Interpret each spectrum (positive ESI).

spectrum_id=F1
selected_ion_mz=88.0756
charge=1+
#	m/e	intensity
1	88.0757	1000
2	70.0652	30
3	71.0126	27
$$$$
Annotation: C4H10NO+; most likely C4H9NO as [M+H]+. No structure assigned.
Fragment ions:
88.0757 C4H10NO+ precursor
70.0652 C4H8N+
Ranked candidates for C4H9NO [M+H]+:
2-(1-Aziridinyl)ethanol, OCCN1CC1, p=17%
pyrrolidin-3-ol, OC1CCNC1, p=6%
Morpholine, C1COCCN1, p=6%
3-aminobutan-2-one, CC(=O)C(C)N, p=4%
other, p=67%

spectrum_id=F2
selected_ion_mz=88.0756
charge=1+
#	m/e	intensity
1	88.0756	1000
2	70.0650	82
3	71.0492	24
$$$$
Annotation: C4H10NO+; most likely C4H9NO as [M+H]+. No structure assigned.
Fragment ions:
88.0756 C4H10NO+ precursor
71.0492 C4H7O+
70.0650 C4H8N+
Ranked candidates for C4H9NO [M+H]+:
3-iminobutan-2-ol, CC(=N)C(C)O, p=13%
4-iminobutan-2-ol, CC(O)CC=N, p=8%
4-iminobutan-1-ol, N=CCCCO, p=5%
other, p=74%

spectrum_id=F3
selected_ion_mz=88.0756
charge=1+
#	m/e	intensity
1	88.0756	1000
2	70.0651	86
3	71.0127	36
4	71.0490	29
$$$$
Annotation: Composition C4H10NO+; not identified further.
Fragment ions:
88.0756 C4H10NO+ precursor
71.0490 C4H7O+
70.0651 C4H8N+
Ranked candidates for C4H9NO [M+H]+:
1-amino-2-methylcyclopropan-1-ol, CC1CC1(N)O, p=18%
3-aminobut-3-en-2-ol, C=C(N)C(C)O, p=16%
2-aminobut-3-en-2-ol, C=CC(C)(N)O, p=11%
4-iminobutan-2-ol, CC(O)CC=N, p=6%
other, p=49%

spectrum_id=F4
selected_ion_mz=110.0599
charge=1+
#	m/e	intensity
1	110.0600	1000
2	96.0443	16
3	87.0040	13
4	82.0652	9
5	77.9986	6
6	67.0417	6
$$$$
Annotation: Composition C6H8NO+; not identified further.
Fragment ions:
110.0600 C6H8NO+ precursor
96.0443 C5H6NO+
82.0652 C5H8N+
Ranked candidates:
1-Methyl-2-pyridone, Cn1ccccc1=O as [M+H]+, p=47%
1-methylpyridin-1-ium-3-ol, C[n+]1cccc(O)c1 as [M]+, p=7%
other, p=46%

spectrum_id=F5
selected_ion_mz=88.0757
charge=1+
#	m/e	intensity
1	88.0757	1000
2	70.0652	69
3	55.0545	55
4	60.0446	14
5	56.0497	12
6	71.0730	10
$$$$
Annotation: C4H10NO+; most likely C4H9NO as [M+H]+. No structure assigned.
Fragment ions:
88.0757 C4H10NO+ precursor
70.0652 C4H8N+
60.0446 C2H6NO+
56.0497 C3H6N+
Ranked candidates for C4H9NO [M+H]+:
2-(1-Aziridinyl)ethanol, OCCN1CC1, p=25%
1-hydroxy-2,3-dimethylaziridine, CC1C(C)N1O, p=14%
Isobutyramide, CC(C)C(N)=O, p=10%
butanal oxime, CCCC=NO, p=8%
other, p=43%

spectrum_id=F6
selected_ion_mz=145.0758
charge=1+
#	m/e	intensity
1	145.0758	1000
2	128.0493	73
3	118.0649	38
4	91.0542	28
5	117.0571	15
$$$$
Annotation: C9H9N2+; most likely C9H8N2 as [M+H]+. No structure assigned.
Fragment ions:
145.0758 C9H9N2+ precursor
128.0493 C9H6N+
118.0649 C8H8N+
117.0571 C8H7N+•
91.0542 C7H7+
Ranked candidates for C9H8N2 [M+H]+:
6-aminoquinoline, Nc1ccc2ncccc2c1, p=30%
8-Aminoquinoline, Nc1cccc2cccnc12, p=12%
5-aminoisoquinoline, Nc1cccc2cnccc12, p=11%
3-Aminoquinoline, Nc1cnc2ccccc2c1, p=5%
quinolin-5-amine, Nc1cccc2ncccc12, p=4%
other, p=38%

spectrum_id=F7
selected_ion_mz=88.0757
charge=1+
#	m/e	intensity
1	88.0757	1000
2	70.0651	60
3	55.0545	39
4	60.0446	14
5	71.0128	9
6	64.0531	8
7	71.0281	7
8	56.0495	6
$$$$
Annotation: C4H10NO+; most likely C4H9NO as [M+H]+. No structure assigned.
Fragment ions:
88.0757 C4H10NO+ precursor
70.0651 C4H8N+
60.0446 C2H6NO+
56.0495 C3H6N+
Ranked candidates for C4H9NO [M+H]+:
2-(1-Aziridinyl)ethanol, OCCN1CC1, p=31%
pyrrolidin-3-ol, OC1CCNC1, p=6%
3-aminobutan-2-one, CC(=O)C(C)N, p=5%
other, p=58%

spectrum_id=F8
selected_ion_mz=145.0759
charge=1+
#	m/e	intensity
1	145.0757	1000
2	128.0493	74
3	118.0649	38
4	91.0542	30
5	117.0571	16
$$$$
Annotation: C9H9N2+; most likely C9H8N2 as [M+H]+. No structure assigned.
Fragment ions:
145.0757 C9H9N2+ precursor
128.0493 C9H6N+
118.0649 C8H8N+
117.0571 C8H7N+•
91.0542 C7H7+
Ranked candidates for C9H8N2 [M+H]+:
6-aminoquinoline, Nc1ccc2ncccc2c1, p=30%
8-Aminoquinoline, Nc1cccc2cccnc12, p=12%
5-aminoisoquinoline, Nc1cccc2cnccc12, p=11%
3-Aminoquinoline, Nc1cnc2ccccc2c1, p=5%
quinolin-5-amine, Nc1cccc2ncccc12, p=4%
other, p=38%

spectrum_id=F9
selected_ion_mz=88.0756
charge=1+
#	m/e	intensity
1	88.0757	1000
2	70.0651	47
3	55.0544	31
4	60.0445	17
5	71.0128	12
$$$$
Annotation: Composition C4H10NO+; not identified further.
Fragment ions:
88.0757 C4H10NO+ precursor
70.0651 C4H8N+
60.0445 C2H6NO+
Ranked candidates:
2-methylazetidin-2-ol, CC1(O)CCN1 as [M+H]+, p=18%
Diethanolamine, OCCNCCO as [M+H-H2O]+, p=6%
Isobutyramide, CC(C)C(N)=O as [M+H]+, p=6%
butanal oxime, CCCC=NO as [M+H]+, p=4%
other, p=66%

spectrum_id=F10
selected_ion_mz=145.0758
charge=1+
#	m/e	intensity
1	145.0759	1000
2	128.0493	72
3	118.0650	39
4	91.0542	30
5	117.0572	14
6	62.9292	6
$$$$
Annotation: C9H9N2+; most likely C9H8N2 as [M+H]+. No structure assigned.
Fragment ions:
145.0759 C9H9N2+ precursor
128.0493 C9H6N+
118.0650 C8H8N+
117.0572 C8H7N+•
91.0542 C7H7+
Ranked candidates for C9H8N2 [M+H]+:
6-aminoquinoline, Nc1ccc2ncccc2c1, p=30%
8-Aminoquinoline, Nc1cccc2cccnc12, p=12%
5-aminoisoquinoline, Nc1cccc2cnccc12, p=11%
3-Aminoquinoline, Nc1cnc2ccccc2c1, p=5%
quinolin-5-amine, Nc1cccc2ncccc12, p=4%
other, p=38%

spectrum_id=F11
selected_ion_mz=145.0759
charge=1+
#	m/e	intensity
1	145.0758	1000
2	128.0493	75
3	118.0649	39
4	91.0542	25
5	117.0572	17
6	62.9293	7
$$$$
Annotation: C9H9N2+; most likely C9H8N2 as [M+H]+. No structure assigned.
Fragment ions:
145.0758 C9H9N2+ precursor
128.0493 C9H6N+
118.0649 C8H8N+
117.0572 C8H7N+•
91.0542 C7H7+
Ranked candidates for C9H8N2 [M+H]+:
6-aminoquinoline, Nc1ccc2ncccc2c1, p=30%
8-Aminoquinoline, Nc1cccc2cccnc12, p=12%
5-aminoisoquinoline, Nc1cccc2cnccc12, p=11%
3-Aminoquinoline, Nc1cnc2ccccc2c1, p=5%
quinolin-5-amine, Nc1cccc2ncccc12, p=4%
other, p=38%

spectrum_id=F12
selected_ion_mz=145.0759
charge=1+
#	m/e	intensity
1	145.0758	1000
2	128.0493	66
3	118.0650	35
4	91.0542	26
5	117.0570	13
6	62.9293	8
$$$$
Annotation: C9H9N2+; most likely C9H8N2 as [M+H]+. No structure assigned.
Fragment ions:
145.0758 C9H9N2+ precursor
128.0493 C9H6N+
118.0650 C8H8N+
117.0570 C8H7N+•
91.0542 C7H7+
Ranked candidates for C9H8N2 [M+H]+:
6-aminoquinoline, Nc1ccc2ncccc2c1, p=30%
8-Aminoquinoline, Nc1cccc2cccnc12, p=12%
5-aminoisoquinoline, Nc1cccc2cnccc12, p=11%
3-Aminoquinoline, Nc1cnc2ccccc2c1, p=5%
quinolin-5-amine, Nc1cccc2ncccc12, p=4%
other, p=38%

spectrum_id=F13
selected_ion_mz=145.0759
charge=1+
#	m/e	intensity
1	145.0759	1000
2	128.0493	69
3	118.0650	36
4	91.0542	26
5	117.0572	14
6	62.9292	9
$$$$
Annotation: C9H9N2+; most likely C9H8N2 as [M+H]+. No structure assigned.
Fragment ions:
145.0759 C9H9N2+ precursor
128.0493 C9H6N+
118.0650 C8H8N+
117.0572 C8H7N+•
91.0542 C7H7+
Ranked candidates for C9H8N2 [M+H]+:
6-aminoquinoline, Nc1ccc2ncccc2c1, p=30%
8-Aminoquinoline, Nc1cccc2cccnc12, p=12%
5-aminoisoquinoline, Nc1cccc2cnccc12, p=11%
3-Aminoquinoline, Nc1cnc2ccccc2c1, p=5%
quinolin-5-amine, Nc1cccc2ncccc12, p=4%
other, p=38%

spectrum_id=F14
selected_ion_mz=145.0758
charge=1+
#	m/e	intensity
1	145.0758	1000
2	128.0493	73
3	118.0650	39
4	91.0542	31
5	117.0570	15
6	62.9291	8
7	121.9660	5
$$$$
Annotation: C9H9N2+; most likely C9H8N2 as [M+H]+. No structure assigned.
Fragment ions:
145.0758 C9H9N2+ precursor
128.0493 C9H6N+
118.0650 C8H8N+
117.0570 C8H7N+•
91.0542 C7H7+
Ranked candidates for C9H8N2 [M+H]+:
6-aminoquinoline, Nc1ccc2ncccc2c1, p=30%
8-Aminoquinoline, Nc1cccc2cccnc12, p=12%
5-aminoisoquinoline, Nc1cccc2cnccc12, p=11%
3-Aminoquinoline, Nc1cnc2ccccc2c1, p=5%
quinolin-5-amine, Nc1cccc2ncccc12, p=4%
other, p=38%

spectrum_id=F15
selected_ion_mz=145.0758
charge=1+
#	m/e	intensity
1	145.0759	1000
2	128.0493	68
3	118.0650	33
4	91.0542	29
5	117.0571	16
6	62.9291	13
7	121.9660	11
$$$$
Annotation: C9H9N2+; most likely C9H8N2 as [M+H]+. No structure assigned.
Fragment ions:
145.0759 C9H9N2+ precursor
128.0493 C9H6N+
118.0650 C8H8N+
117.0571 C8H7N+•
91.0542 C7H7+
Ranked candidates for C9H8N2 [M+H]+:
6-aminoquinoline, Nc1ccc2ncccc2c1, p=30%
8-Aminoquinoline, Nc1cccc2cccnc12, p=12%
5-aminoisoquinoline, Nc1cccc2cnccc12, p=11%
3-Aminoquinoline, Nc1cnc2ccccc2c1, p=5%
quinolin-5-amine, Nc1cccc2ncccc12, p=4%
other, p=38%

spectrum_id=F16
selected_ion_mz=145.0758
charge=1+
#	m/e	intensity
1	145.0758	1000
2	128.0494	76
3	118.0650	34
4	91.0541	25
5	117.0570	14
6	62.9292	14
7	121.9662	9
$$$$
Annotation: C9H9N2+; most likely C9H8N2 as [M+H]+. No structure assigned.
Fragment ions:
145.0758 C9H9N2+ precursor
128.0494 C9H6N+
118.0650 C8H8N+
117.0570 C8H7N+•
91.0541 C7H7+
Ranked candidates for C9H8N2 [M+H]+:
6-aminoquinoline, Nc1ccc2ncccc2c1, p=30%
8-Aminoquinoline, Nc1cccc2cccnc12, p=12%
5-aminoisoquinoline, Nc1cccc2cnccc12, p=11%
3-Aminoquinoline, Nc1cnc2ccccc2c1, p=5%
quinolin-5-amine, Nc1cccc2ncccc12, p=4%
other, p=38%

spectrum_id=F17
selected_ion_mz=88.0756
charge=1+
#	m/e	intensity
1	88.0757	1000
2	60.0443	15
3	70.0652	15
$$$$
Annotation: C4H10NO+; most likely C4H9NO as [M+H]+. No structure assigned.
Fragment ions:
88.0757 C4H10NO+ precursor
70.0652 C4H8N+
60.0443 C2H6NO+
Ranked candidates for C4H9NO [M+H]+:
N-ethylacetamide, CCNC(C)=O, p=23%
other, p=77%

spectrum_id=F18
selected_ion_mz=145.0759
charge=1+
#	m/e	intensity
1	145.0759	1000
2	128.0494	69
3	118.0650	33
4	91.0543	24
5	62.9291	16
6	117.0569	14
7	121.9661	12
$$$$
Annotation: C9H9N2+; most likely C9H8N2 as [M+H]+. No structure assigned.
Fragment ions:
145.0759 C9H9N2+ precursor
128.0494 C9H6N+
118.0650 C8H8N+
117.0569 C8H7N+•
91.0543 C7H7+
Ranked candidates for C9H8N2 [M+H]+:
6-aminoquinoline, Nc1ccc2ncccc2c1, p=30%
8-Aminoquinoline, Nc1cccc2cccnc12, p=12%
5-aminoisoquinoline, Nc1cccc2cnccc12, p=11%
3-Aminoquinoline, Nc1cnc2ccccc2c1, p=5%
quinolin-5-amine, Nc1cccc2ncccc12, p=4%
other, p=38%

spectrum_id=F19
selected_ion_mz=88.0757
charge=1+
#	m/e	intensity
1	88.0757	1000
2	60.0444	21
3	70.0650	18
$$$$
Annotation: C4H10NO+; most likely C4H9NO as [M+H]+. No structure assigned.
Fragment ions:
88.0757 C4H10NO+ precursor
70.0650 C4H8N+
60.0444 C2H6NO+
Ranked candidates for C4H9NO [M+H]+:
N-ethylacetamide, CCNC(C)=O, p=23%
other, p=77%

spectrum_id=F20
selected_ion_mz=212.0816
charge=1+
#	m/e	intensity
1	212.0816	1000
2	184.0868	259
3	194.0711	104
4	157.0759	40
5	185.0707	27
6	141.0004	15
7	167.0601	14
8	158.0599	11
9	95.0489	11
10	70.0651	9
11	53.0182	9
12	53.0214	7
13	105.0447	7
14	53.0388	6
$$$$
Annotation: C12H10N3O+; most likely C12H9N3O as [M+H]+. No structure assigned.
Fragment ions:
212.0816 C12H10N3O+ precursor
194.0711 C12H8N3+
185.0707 C11H9N2O+
184.0868 C11H10N3+
167.0601 C11H7N2+
158.0599 C10H8NO+
157.0759 C10H9N2+
95.0489 C6H7O+
Ranked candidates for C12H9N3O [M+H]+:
3-(1H-imidazol-5-ylmethylidene)-1H-indol-2-one, O=C1Nc2ccccc2C1=Cc1cnc[nH]1, p=21%
Milrinone, Cc1nc(O)c(C#N)cc1-c1ccncc1, p=19%
O=C1Nc2cnccc2C1=Cc1ccc[nH]1, p=6%
other, p=54%

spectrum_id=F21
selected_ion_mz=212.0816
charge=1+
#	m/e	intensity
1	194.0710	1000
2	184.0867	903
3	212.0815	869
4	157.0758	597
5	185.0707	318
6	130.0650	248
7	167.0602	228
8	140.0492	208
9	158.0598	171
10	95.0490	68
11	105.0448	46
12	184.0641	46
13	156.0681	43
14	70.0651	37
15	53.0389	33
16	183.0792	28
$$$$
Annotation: C12H10N3O+; most likely C12H9N3O as [M+H]+. No structure assigned.
Fragment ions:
212.0815 C12H10N3O+ precursor
194.0710 C12H8N3+
185.0707 C11H9N2O+
184.0867 C11H10N3+
167.0602 C11H7N2+
158.0598 C10H8NO+
157.0758 C10H9N2+
140.0492 C10H6N+
130.0650 C9H8N+
105.0448 C6H5N2+
95.0490 C6H7O+
Ranked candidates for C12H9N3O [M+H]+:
3-(1H-imidazol-5-ylmethylidene)-1H-indol-2-one, O=C1Nc2ccccc2C1=Cc1cnc[nH]1, p=11%
Milrinone, Cc1nc(O)c(C#N)cc1-c1ccncc1, p=9%
other, p=80%

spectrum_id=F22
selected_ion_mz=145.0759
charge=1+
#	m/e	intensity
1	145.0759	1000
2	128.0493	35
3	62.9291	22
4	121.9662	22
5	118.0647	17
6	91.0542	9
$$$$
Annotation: C9H9N2+; most likely C9H8N2 as [M+H]+. No structure assigned.
Fragment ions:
145.0759 C9H9N2+ precursor
128.0493 C9H6N+
118.0647 C8H8N+
91.0542 C7H7+
Ranked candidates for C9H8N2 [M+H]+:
4-Aminoquinoline, Nc1ccnc2ccccc12, p=20%
5-aminoisoquinoline, Nc1cccc2cnccc12, p=10%
6-aminoquinoline, Nc1ccc2ncccc2c1, p=9%
3-Aminoquinoline, Nc1cnc2ccccc2c1, p=8%
8-Aminoquinoline, Nc1cccc2cccnc12, p=5%
other, p=48%

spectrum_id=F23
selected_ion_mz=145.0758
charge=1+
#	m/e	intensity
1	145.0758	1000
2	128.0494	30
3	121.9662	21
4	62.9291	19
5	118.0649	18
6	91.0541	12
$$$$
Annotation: C9H9N2+; most likely C9H8N2 as [M+H]+. No structure assigned.
Fragment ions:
145.0758 C9H9N2+ precursor
128.0494 C9H6N+
118.0649 C8H8N+
91.0541 C7H7+
Ranked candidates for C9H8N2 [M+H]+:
4-Aminoquinoline, Nc1ccnc2ccccc12, p=20%
5-aminoisoquinoline, Nc1cccc2cnccc12, p=10%
6-aminoquinoline, Nc1ccc2ncccc2c1, p=9%
3-Aminoquinoline, Nc1cnc2ccccc2c1, p=8%
8-Aminoquinoline, Nc1cccc2cccnc12, p=5%
other, p=48%

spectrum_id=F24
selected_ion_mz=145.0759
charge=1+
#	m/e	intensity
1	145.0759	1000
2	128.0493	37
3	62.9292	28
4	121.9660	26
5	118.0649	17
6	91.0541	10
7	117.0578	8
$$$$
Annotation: C9H9N2+; most likely C9H8N2 as [M+H]+. No structure assigned.
Fragment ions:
145.0759 C9H9N2+ precursor
128.0493 C9H6N+
118.0649 C8H8N+
117.0578 C8H7N+•
91.0541 C7H7+
Ranked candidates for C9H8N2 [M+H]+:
4-Aminoquinoline, Nc1ccnc2ccccc12, p=20%
5-aminoisoquinoline, Nc1cccc2cnccc12, p=10%
6-aminoquinoline, Nc1ccc2ncccc2c1, p=9%
3-Aminoquinoline, Nc1cnc2ccccc2c1, p=8%
8-Aminoquinoline, Nc1cccc2cccnc12, p=5%
other, p=48%

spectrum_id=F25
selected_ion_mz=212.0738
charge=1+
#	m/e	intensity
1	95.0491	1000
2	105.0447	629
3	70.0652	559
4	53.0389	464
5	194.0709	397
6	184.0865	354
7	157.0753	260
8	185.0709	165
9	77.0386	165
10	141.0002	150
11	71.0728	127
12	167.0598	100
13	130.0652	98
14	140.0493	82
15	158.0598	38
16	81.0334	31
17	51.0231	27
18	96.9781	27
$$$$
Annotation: C10H14NO2S+; most likely C10H13NO2S as [M+H]+. No structure assigned. Likely class: Benzene and substituted derivatives.
Fragment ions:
141.0002 C6H5O2S+
140.0493 C10H6N+
130.0652 C9H8N+
95.0491 C6H7O+
77.0386 C6H5+
70.0652 C4H8N+
53.0389 C4H5+
Ranked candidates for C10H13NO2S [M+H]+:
1-(benzenesulfonyl)pyrrolidine, O=S(=O)(c1ccccc1)N1CCCC1, p=19%
1-(benzenesulfonyl)-2,2-dimethylaziridine, CC1(C)CN1S(=O)(=O)c1ccccc1, p=4%
other, p=77%

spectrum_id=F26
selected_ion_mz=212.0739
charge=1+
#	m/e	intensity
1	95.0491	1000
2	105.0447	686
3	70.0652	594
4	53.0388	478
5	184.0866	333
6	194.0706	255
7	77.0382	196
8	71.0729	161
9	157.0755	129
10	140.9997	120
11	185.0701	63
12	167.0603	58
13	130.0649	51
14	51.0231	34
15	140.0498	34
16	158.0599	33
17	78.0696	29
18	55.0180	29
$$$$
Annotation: C10H14NO2S+; most likely C10H13NO2S as [M+H]+. No structure assigned. Likely class: Benzene and substituted derivatives.
Fragment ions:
140.9997 C6H5O2S+
130.0649 C9H8N+
95.0491 C6H7O+
77.0382 C6H5+
70.0652 C4H8N+
53.0388 C4H5+
Ranked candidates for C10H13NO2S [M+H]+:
1-(benzenesulfonyl)pyrrolidine, O=S(=O)(c1ccccc1)N1CCCC1, p=19%
1-(benzenesulfonyl)-2,2-dimethylaziridine, CC1(C)CN1S(=O)(=O)c1ccccc1, p=4%
other, p=77%

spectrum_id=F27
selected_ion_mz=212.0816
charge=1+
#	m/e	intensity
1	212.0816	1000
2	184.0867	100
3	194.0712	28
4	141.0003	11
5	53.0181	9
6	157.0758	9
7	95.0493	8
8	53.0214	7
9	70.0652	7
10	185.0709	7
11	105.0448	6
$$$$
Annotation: C12H10N3O+; most likely C12H9N3O as [M+H]+. No structure assigned.
Fragment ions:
212.0816 C12H10N3O+ precursor
194.0712 C12H8N3+
185.0709 C11H9N2O+
184.0867 C11H10N3+
157.0758 C10H9N2+
105.0448 C6H5N2+
95.0493 C6H7O+
Ranked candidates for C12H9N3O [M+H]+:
3-(1H-imidazol-5-ylmethylidene)-1H-indol-2-one, O=C1Nc2ccccc2C1=Cc1cnc[nH]1, p=21%
Milrinone, Cc1nc(O)c(C#N)cc1-c1ccncc1, p=19%
O=C1Nc2cnccc2C1=Cc1ccc[nH]1, p=6%
other, p=54%

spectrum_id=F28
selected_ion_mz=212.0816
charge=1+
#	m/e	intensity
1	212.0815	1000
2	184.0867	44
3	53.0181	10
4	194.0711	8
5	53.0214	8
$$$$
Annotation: C12H10N3O+; most likely C12H9N3O as [M+H]+. No structure assigned.
Fragment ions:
212.0815 C12H10N3O+ precursor
194.0711 C12H8N3+
184.0867 C11H10N3+
Ranked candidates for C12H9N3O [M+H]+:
3-(1H-imidazol-5-ylmethylidene)-1H-indol-2-one, O=C1Nc2ccccc2C1=Cc1cnc[nH]1, p=21%
Milrinone, Cc1nc(O)c(C#N)cc1-c1ccncc1, p=19%
O=C1Nc2cnccc2C1=Cc1ccc[nH]1, p=6%
other, p=54%

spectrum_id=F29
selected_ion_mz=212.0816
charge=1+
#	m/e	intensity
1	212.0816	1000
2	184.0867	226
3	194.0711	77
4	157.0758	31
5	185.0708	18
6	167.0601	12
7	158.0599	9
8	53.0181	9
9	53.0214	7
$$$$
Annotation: C12H10N3O+; most likely C12H9N3O as [M+H]+. No structure assigned.
Fragment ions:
212.0816 C12H10N3O+ precursor
194.0711 C12H8N3+
185.0708 C11H9N2O+
184.0867 C11H10N3+
167.0601 C11H7N2+
158.0599 C10H8NO+
157.0758 C10H9N2+
Ranked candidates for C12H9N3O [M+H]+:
3-(1H-imidazol-5-ylmethylidene)-1H-indol-2-one, O=C1Nc2ccccc2C1=Cc1cnc[nH]1, p=21%
Milrinone, Cc1nc(O)c(C#N)cc1-c1ccncc1, p=19%
O=C1Nc2cnccc2C1=Cc1ccc[nH]1, p=6%
other, p=54%
